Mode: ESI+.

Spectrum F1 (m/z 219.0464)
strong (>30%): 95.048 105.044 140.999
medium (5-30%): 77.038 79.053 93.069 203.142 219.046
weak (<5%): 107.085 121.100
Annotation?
Best structure, with high confidence: Diphenylsulfone, O=S(=O)(c1ccccc1)c1ccccc1 (C12H10O2S, [M+H]+). It comes off at 13.2 min.
Ranked candidates for C12H10O2S [M+H]+: Diphenylsulfone, O=S(=O)(c1ccccc1)c1ccccc1, p=0.94; none of these, p=0.06
Annotated peaks: 77.038 = C6H5+ phenyl; 79.053 = C6H7+ from *c1ccccc1; 95.048 = C6H7O+; 140.999 = C6H5O2S+ from *S(=O)(=O)c1ccccc1; 219.046 = C12H11O2S+ (precursor)

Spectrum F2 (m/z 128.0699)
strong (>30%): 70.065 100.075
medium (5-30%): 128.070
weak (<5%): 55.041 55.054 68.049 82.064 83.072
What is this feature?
Ion formula C6H10NO2+; adduct and structure open. It comes off at 13.2 min.
Ranked candidates for C6H9NO2 [M+H]+: 5,6,7,7a-tetrahydro-3H-pyrrolo[1,2-c][1,3]oxazol-1-one, O=C1OCN2CCCC12, p=0.21; none of these, p=0.79
Annotated peaks: 70.065 = C4H8N+; 82.064 = C5H8N+; 100.075 = C5H10NO+; 128.070 = C6H10NO2+ (precursor)

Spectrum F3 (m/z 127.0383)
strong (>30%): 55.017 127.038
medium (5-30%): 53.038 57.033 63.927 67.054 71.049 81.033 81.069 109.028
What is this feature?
Ion formula C6H7O3+; adduct and structure open. May be an in-source fragment. It comes off at 13.2 min.
Annotated peaks: 53.038 = C4H5+; 55.017 = C3H3O+; 57.033 = C3H5O+; 71.049 = C4H7O+; 81.033 = C5H5O+; 109.028 = C6H5O2+; 127.038 = C6H7O3+ (precursor)

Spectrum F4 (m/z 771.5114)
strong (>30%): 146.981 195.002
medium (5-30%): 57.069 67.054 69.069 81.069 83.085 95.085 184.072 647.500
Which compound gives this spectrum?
Ion C40H77NaO10P+, likely [M+Na]+ of C40H77O10P; structure open. It comes off at 13.3 min.
Annotated peaks: 57.069 = C4H9+; 67.054 = C5H7+; 69.069 = C5H9+; 81.069 = C6H9+; 83.085 = C6H11+; 95.085 = C7H11+; 146.981 = C2H5NaO4P+; 184.072 = C9H12O4+•; 195.002 = C3H9NaO6P+

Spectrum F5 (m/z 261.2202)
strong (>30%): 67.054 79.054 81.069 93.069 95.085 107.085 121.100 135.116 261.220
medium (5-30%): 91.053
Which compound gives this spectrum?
Ion formula C18H29O+; adduct and structure open. It comes off at 13.3 min.
Annotated peaks: 67.054 = C5H7+; 79.054 = C6H7+; 81.069 = C6H9+; 91.053 = C7H7+; 93.069 = C7H9+; 95.085 = C7H11+; 107.085 = C8H11+; 121.100 = C9H13+; 135.116 = C10H15+; 261.220 = C18H29O+ (precursor)

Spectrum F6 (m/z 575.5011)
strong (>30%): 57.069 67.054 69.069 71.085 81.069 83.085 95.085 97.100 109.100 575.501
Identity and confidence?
Ion C37H67O4+, likely [M+H-H2O]+ of C37H68O5; structure open. It comes off at 13.3 min.
Annotated peaks: 57.069 = C4H9+; 67.054 = C5H7+; 69.069 = C5H9+; 71.085 = C5H11+; 81.069 = C6H9+; 83.085 = C6H11+; 95.085 = C7H11+; 97.100 = C7H13+; 109.100 = C8H13+; 575.501 = C37H67O4+ (precursor)

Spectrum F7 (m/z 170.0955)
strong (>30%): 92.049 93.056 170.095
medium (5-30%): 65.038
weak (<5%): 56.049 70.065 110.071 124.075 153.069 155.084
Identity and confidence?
Ion formula C12H12N+; adduct and structure open. It comes off at 13.3 min.
Annotated peaks: 65.038 = C5H5+; 92.049 = C6H6N+; 93.056 = C6H7N+•; 153.069 = C12H9+; 170.095 = C12H12N+ (precursor)

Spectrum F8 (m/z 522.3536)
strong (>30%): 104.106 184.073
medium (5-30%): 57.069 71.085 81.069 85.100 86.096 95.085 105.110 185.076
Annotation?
Lipid: LPC 18:1 (C26H52NO7P, [M+H]+). It comes off at 13.3 min.
Annotated peaks: 57.069 = C4H9+; 71.085 = C5H11+; 81.069 = C6H9+; 85.100 = C6H13+; 86.096 = C5H12N+; 95.085 = C7H11+; 104.106 = C5H14NO+; 184.073 = C5H15NO4P+

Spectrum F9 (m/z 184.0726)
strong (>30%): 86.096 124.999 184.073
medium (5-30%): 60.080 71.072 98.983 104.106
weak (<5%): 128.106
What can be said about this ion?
Ion formula C5H15NO4P+; adduct and structure open. May be an in-source fragment. It comes off at 13.3 min.
Annotated peaks: 60.080 = C3H10N+; 86.096 = C5H12N+; 98.983 = H4O4P+; 104.106 = C5H14NO+; 124.999 = C2H6O4P+; 184.073 = C5H15NO4P+ (precursor)

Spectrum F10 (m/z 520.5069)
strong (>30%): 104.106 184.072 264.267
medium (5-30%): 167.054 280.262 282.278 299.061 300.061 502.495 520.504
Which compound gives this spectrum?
Fragments are those of a ceramide. Mass fits Cer 18:1;O2/16:0, C34H67NO3, as [M+H-H2O]+. Double-bond positions are not determined. It comes off at 13.3 min.
Annotated peaks: 264.267 = C18H34N+; 280.262 = C18H34NO+; 282.278 = C18H36NO+; 502.495 = C34H64NO+; 520.504 = C34H66NO2+ (precursor)

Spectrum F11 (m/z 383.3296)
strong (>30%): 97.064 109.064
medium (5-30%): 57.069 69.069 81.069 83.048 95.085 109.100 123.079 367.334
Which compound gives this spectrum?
Ion formula C27H43O+; adduct and structure open. Class: Steroids and steroid derivatives. It comes off at 13.3 min.
Ranked candidates for C27H42O [M+H]+: CC(C)=CCCC(C)C1CCC2C3CC=C4CC(=O)CCC4(C)C3CCC12C, p=0.30; CCC(C)C=CC(C)C1CCC2C3CCC4=CC(=O)CCC4(C)C3CCC12C, p=0.06; none of these, p=0.64
Annotated peaks: 57.069 = C4H9+; 69.069 = C5H9+; 81.069 = C6H9+; 83.048 = C5H7O+; 95.085 = C7H11+; 97.064 = C6H9O+; 109.064 = C7H9O+; 109.100 = C8H13+; 123.079 = C8H11O+

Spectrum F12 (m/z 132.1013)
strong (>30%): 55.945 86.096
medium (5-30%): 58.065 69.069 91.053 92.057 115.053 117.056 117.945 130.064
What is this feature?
Ion C6H14NO2+, likely [M+H]+ of C6H13NO2; structure open. It comes off at 13.3 min.
Ranked candidates for C6H13NO2 [M+H]+: Isoleucine, CCC(C)C(N)C(=O)O, p=0.21; Leucine, CC(C)CC(N)C(=O)O, p=0.10; Norleucine, CCCCC(N)C(=O)O, p=0.09; none of these, p=0.60
Annotated peaks: 58.065 = C3H8N+; 69.069 = C5H9+; 86.096 = C5H12N+

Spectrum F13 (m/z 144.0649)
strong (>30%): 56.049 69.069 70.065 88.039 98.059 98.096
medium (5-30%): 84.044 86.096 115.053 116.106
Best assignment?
Ion formula C6H10NO3+; adduct and structure open. It comes off at 13.3 min.
Annotated peaks: 56.049 = C3H6N+; 69.069 = C5H9+; 70.065 = C4H8N+; 84.044 = C4H6NO+; 88.039 = C3H6NO2+; 98.059 = C5H8NO+

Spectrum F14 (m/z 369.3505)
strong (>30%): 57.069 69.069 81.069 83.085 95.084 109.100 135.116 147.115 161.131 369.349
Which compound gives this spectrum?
Ion formula C27H45+; adduct and structure open. Class: Steroids and steroid derivatives. It comes off at 13.3 min.
Annotated peaks: 57.069 = C4H9+; 69.069 = C5H9+; 81.069 = C6H9+; 83.085 = C6H11+; 95.084 = C7H11+; 109.100 = C8H13+; 135.116 = C10H15+; 147.115 = C11H15+; 161.131 = C12H17+; 369.349 = C27H45+ (precursor)

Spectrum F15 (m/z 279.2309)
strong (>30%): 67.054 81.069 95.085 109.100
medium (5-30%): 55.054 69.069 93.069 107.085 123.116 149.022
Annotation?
Ion formula C18H31O2+; adduct and structure open. It comes off at 13.3 min.
Annotated peaks: 55.054 = C4H7+; 67.054 = C5H7+; 69.069 = C5H9+; 81.069 = C6H9+; 93.069 = C7H9+; 95.085 = C7H11+; 107.085 = C8H11+; 109.100 = C8H13+; 123.116 = C9H15+

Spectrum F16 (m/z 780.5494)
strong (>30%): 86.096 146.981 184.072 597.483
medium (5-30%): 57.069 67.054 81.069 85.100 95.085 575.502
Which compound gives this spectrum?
Ion C42H80NNaO8P+, likely [M+Na]+ of C42H80NO8P; structure open. Class: Glycerophospholipids. It comes off at 13.3 min.
Annotated peaks: 57.069 = C4H9+; 67.054 = C5H7+; 81.069 = C6H9+; 85.100 = C6H13+; 86.096 = C5H12N+; 95.085 = C7H11+; 146.981 = C2H5NaO4P+; 575.502 = C40H65NO+•; 597.483 = C39H65O4+

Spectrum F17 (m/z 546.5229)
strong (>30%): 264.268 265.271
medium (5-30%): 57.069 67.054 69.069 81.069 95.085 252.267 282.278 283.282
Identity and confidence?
Fragments are those of a ceramide. Mass fits Cer 18:1;O2/18:1, C36H69NO3, as [M+H-H2O]+. Double-bond positions are not determined. It comes off at 13.3 min.
Annotated peaks: 57.069 = C4H9+; 67.054 = C5H7+; 69.069 = C5H9+; 81.069 = C6H9+; 95.085 = C7H11+; 252.267 = C17H34N+

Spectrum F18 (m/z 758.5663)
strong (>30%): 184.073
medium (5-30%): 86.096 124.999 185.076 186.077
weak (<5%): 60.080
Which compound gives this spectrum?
PC 34:2, C42H80NO8P, [M+H]+; phosphatidylcholine by its class-specific fragments. It comes off at 13.4 min.
Annotated peaks: 86.096 = C5H12N+; 124.999 = C2H6O4P+; 184.073 = C5H15NO4P+

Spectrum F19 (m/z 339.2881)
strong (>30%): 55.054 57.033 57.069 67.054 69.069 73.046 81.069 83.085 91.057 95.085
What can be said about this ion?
Ion C21H39O3+, likely [M+H-H2O]+ of C21H40O4; structure open. It comes off at 13.4 min.
Annotated peaks: 55.054 = C4H7+; 57.033 = C3H5O+; 57.069 = C4H9+; 67.054 = C5H7+; 69.069 = C5H9+; 81.069 = C6H9+; 83.085 = C6H11+; 95.085 = C7H11+

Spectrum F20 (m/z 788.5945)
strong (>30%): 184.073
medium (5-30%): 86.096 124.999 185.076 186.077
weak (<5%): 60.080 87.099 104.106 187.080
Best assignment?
Unassigned. It comes off at 13.4 min.

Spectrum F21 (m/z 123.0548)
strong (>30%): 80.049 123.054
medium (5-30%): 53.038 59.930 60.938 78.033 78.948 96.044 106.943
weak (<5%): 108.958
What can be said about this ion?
Best structure, with high confidence: Nicotinamide, NC(=O)c1cccnc1 (C6H6N2O, [M+H]+). Class: Pyridines and derivatives. It comes off at 13.4 min.
Ranked candidates for C6H6N2O [M+H]+: Nicotinamide, NC(=O)c1cccnc1, p=0.97; none of these, p=0.03
Annotated peaks: 53.038 = C4H5+; 78.033 = C5H4N+; 80.049 = C5H6N+; 96.044 = C5H6NO+; 123.054 = C6H7N2O+ (precursor)

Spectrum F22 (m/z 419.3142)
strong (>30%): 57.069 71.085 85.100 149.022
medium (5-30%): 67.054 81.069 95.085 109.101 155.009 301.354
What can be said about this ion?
Level 4: C26H43O4+. It comes off at 13.4 min.
Annotated peaks: 57.069 = C4H9+; 67.054 = C5H7+; 71.085 = C5H11+; 81.069 = C6H9+; 85.100 = C6H13+; 95.085 = C7H11+; 109.101 = C8H13+; 149.022 = C8H5O3+

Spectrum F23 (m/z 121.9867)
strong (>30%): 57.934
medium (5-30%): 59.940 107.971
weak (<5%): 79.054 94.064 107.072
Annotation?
Unknown. It comes off at 13.4 min.

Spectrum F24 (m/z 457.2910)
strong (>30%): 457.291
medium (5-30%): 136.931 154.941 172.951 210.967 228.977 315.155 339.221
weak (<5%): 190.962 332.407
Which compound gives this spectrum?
Unknown. It comes off at 13.4 min.

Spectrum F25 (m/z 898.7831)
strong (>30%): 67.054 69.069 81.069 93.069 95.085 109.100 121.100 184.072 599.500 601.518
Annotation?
Level 3: TG 54:5 | C57H100O6 | [M+NH4]+. Only the total of carbons and double bonds is known. It comes off at 13.4 min.
Annotated peaks: 67.054 = C5H7+; 69.069 = C5H9+; 81.069 = C6H9+; 93.069 = C7H9+; 95.085 = C7H11+; 109.100 = C8H13+; 121.100 = C9H13+; 599.500 = C39H67O4+

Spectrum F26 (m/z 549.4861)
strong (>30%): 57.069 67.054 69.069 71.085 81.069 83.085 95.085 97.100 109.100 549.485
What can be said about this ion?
Ion formula C35H65O4+; adduct and structure open. It comes off at 13.4 min.
Annotated peaks: 57.069 = C4H9+; 67.054 = C5H7+; 69.069 = C5H9+; 71.085 = C5H11+; 81.069 = C6H9+; 83.085 = C6H11+; 95.085 = C7H11+; 97.100 = C7H13+; 109.100 = C8H13+; 549.485 = C35H65O4+ (precursor)

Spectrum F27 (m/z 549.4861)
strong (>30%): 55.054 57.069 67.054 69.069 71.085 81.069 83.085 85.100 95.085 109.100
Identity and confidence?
Ion formula C35H65O4+; adduct and structure open. Class: Glycerolipids. It comes off at 13.4 min.
Annotated peaks: 55.054 = C4H7+; 57.069 = C4H9+; 67.054 = C5H7+; 69.069 = C5H9+; 71.085 = C5H11+; 81.069 = C6H9+; 83.085 = C6H11+; 85.100 = C6H13+; 95.085 = C7H11+; 109.100 = C8H13+

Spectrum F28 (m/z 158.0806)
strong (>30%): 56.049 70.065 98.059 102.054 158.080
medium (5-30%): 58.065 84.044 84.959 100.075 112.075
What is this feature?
Ion formula C7H12NO3+; adduct and structure open. It comes off at 13.4 min.
Annotated peaks: 56.049 = C3H6N+; 58.065 = C3H8N+; 70.065 = C4H8N+; 84.044 = C4H6NO+; 98.059 = C5H8NO+; 100.075 = C5H10NO+; 102.054 = C4H8NO2+; 112.075 = C6H10NO+; 158.080 = C7H12NO3+ (precursor)

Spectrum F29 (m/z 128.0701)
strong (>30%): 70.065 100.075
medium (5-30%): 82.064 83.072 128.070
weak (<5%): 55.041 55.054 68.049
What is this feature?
Ion formula C6H10NO2+; adduct and structure open. It comes off at 13.4 min.
Ranked candidates for C6H9NO2 [M+H]+: 5,6,7,7a-tetrahydro-3H-pyrrolo[1,2-c][1,3]oxazol-1-one, O=C1OCN2CCCC12, p=0.21; none of these, p=0.79
Annotated peaks: 70.065 = C4H8N+; 82.064 = C5H8N+; 100.075 = C5H10NO+; 128.070 = C6H10NO2+ (precursor)

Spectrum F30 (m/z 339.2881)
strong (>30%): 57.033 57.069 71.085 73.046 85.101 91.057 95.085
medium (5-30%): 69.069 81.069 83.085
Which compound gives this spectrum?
Ion formula C21H39O3+; adduct and structure open. It comes off at 13.4 min.
Annotated peaks: 57.033 = C3H5O+; 57.069 = C4H9+; 69.069 = C5H9+; 71.085 = C5H11+; 81.069 = C6H9+; 83.085 = C6H11+; 85.101 = C6H13+; 95.085 = C7H11+

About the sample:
Acquired on: Orbitrap Fusion Lumos
Sample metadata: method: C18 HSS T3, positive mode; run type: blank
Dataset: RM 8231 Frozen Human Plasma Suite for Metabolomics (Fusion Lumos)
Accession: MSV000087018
